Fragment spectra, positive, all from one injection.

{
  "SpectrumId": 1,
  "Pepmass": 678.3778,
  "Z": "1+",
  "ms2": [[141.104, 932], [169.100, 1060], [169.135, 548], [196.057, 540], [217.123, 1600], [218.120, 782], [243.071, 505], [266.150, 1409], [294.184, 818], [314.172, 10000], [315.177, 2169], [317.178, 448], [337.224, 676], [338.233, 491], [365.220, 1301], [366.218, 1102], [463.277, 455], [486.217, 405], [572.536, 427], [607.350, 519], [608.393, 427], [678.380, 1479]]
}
Ion C32H52N7O9+, likely [M+H]+ of C32H51N7O9; structure open. Elutes at 3.0 min.
Candidates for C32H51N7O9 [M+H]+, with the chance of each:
CC(N)C(=O)N1CCCC1C(=O)N1CCCC1C(=O)NC(C(=O)N1CCCC1C(=O)N1CCCC1C(=O)NC(C(=O)O)C(C)O)C(C)C (in silico): 20%
other: 80%
Assigned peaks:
169.135 C9H17N2O+
196.057 C4H10N3O6+
217.123 C14H17O2+
243.071 C7H15O9+
314.172 C14H24N3O5+
338.233 C19H32NO4+
463.277 C20H39N4O8+
678.380 C32H52N7O9+ (precursor)

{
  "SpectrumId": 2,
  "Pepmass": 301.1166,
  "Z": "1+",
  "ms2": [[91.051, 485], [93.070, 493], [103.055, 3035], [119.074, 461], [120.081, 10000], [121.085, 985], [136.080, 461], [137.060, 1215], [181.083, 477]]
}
Ion formula probably C16H17N2O4+. Elutes at 3.5 min.
Candidates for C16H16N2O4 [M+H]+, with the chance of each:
NC(Cc1ccccc1)C(=O)Nc1ccc(O)c(C(=O)O)c1 (in silico): 15%
other: 85%
Assigned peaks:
91.051 C2H7N2O2+
93.070 C7H9+
103.055 C8H7+
120.081 C8H10N+
137.060 C8H9O2+

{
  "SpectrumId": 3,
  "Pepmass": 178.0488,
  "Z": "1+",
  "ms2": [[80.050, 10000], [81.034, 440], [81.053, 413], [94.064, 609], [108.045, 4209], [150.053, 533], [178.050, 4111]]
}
Ion formula C9H8NO3+; adduct and structure open. Elutes at 3.0 min.
Candidates, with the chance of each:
N-Acetyl Mesalazine, CC(=O)Nc1ccc(O)c(C(=O)O)c1 as [M+H-H2O]+: 30%
4-(furan-2-ylmethylidene)-2-methyl-1,3-oxazol-5-one, CC1=NC(=Cc2ccco2)C(=O)O1 as [M+H]+: 19%
2-acetyl-6H-furo[2,3-b]pyrrole-5-carbaldehyde, CC(=O)c1cc2cc(C=O)[nH]c2o1 as [M+H]+: 3%
4-(furan-3-ylmethylidene)-2-methyl-1,3-oxazol-5-one, CC1=NC(=Cc2ccoc2)C(=O)O1 as [M+H]+: 3%
other: 45%
Assigned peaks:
80.050 C5H6N+ (C4H2O3 lost)
81.034 C5H5O+ (C4H3NO2 lost)
108.045 C6H6NO+ (C3H2O2 lost)
178.050 C9H8NO3+ (precursor)

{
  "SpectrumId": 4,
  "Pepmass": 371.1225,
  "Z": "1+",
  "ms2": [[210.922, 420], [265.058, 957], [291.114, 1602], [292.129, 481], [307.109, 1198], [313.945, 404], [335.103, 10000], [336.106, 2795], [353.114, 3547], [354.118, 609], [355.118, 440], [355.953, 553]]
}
Ion formula C19H19N2O6+; adduct and structure open. Elutes at 3.6 min.
Assigned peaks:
291.114 C18H15N2O2+ (CH4O4 lost)
307.109 C18H15N2O3+ (CH2O2 + H2O lost)
335.103 C19H15N2O4+ (2 H2O lost)
353.114 C19H17N2O5+ (H2O lost)

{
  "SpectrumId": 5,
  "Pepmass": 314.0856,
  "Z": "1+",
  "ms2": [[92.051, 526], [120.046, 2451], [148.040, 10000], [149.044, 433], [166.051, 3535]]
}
Ion C13H16NO8+, likely [M+H]+ of C13H15NO8; structure open. Elutes at 3.3 min.
Assigned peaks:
92.051 C6H6N+
120.046 C7H6NO+
148.040 C8H6NO2+
166.051 C8H8NO3+

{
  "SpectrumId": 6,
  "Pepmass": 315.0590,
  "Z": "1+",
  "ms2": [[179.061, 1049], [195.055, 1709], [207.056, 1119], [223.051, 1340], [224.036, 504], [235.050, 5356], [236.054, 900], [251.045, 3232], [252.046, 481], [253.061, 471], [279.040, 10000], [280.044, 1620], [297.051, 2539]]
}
Ion C15H11N2O6+, likely [M+H]+ of C15H10N2O6; structure open. Elutes at 2.8 min.
Assigned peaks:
179.061 C12H7N2+
195.055 C12H7N2O+
207.056 C13H7N2O+
223.051 C13H7N2O2+ (C2H4O4 lost)
253.061 C14H9N2O3+ (CH2O3 lost)
297.051 C15H9N2O5+ (H2O lost)

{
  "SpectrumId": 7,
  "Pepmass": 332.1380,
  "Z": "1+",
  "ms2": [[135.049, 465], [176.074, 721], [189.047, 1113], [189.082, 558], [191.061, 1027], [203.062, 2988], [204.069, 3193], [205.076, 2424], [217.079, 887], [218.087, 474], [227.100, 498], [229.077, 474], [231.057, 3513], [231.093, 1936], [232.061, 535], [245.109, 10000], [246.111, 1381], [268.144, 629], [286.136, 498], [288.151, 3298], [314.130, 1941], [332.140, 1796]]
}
Ion C17H19FN3O3+, likely [M+H]+ of C17H18FN3O3; structure open. Elutes at 3.4 min.
Assigned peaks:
189.047 C10H6FN2O+
191.061 C10H8FN2O+
204.069 C14H8N2+•
205.076 C14H9N2+
217.079 C12H10FN2O+
227.100 C14H12FN2+
231.057 C12H8FN2O2+
286.136 C16H17FN3O+ (CH2O2 lost)
288.151 C16H19FN3O+ (CO2 lost)
314.130 C17H17FN3O2+ (H2O lost)
332.140 C17H19FN3O3+ (precursor)

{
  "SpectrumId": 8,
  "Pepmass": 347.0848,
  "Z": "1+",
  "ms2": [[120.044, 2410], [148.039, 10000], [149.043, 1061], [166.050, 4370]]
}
Ion C16H15N2O7+, likely [M+H]+ of C16H14N2O7; structure open. Elutes at 3.8 min.
Assigned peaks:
120.044 C7H6NO+
148.039 C8H6NO2+
166.050 C8H8NO3+

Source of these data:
Organism: Homo sapiens
Instrument: maXis
Preparation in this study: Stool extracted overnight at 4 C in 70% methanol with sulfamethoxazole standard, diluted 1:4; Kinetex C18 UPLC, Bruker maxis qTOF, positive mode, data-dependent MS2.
Material: feces
Clinical group: ulcerative colitis
Dataset: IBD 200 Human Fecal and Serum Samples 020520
